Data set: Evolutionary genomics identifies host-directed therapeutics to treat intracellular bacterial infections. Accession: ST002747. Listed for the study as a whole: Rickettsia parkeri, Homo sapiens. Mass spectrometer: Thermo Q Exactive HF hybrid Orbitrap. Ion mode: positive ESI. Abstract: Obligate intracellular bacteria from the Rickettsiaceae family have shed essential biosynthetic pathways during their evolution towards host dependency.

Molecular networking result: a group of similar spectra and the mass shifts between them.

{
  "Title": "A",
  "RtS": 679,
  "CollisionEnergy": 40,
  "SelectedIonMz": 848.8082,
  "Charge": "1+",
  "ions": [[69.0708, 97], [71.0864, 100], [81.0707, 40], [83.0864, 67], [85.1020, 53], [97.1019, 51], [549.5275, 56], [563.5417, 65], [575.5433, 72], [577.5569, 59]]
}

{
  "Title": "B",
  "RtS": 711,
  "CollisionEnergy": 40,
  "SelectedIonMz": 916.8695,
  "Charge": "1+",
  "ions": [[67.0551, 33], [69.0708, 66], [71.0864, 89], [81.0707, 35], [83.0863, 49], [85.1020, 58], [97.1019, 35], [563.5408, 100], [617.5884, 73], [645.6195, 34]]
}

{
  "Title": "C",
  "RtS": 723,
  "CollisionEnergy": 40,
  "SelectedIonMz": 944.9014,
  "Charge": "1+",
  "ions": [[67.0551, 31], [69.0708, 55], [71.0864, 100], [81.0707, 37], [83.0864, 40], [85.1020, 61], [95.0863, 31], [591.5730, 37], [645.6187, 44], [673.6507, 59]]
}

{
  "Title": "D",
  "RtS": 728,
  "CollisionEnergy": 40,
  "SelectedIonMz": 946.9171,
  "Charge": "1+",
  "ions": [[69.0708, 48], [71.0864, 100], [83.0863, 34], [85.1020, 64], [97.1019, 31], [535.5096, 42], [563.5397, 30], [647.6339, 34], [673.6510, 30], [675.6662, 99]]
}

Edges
C - B: 28.0319 (+C2H4)
D - B: 30.0476 (+C2H6)
B - A: 68.0612 (+C5H8)

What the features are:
B: [M+NH4]+ of C59H110O5. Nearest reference: TG O-56:3; the fit is partial. Only the total of carbons and double bonds is known.
C: Best ion formula, uncertain: C61H118NO5+.
D: Best ion formula, uncertain: C61H120NO5+.
A: B -C5H8, so C54H102O5 as [M+NH4]+; structure inferred from the neighbour only.
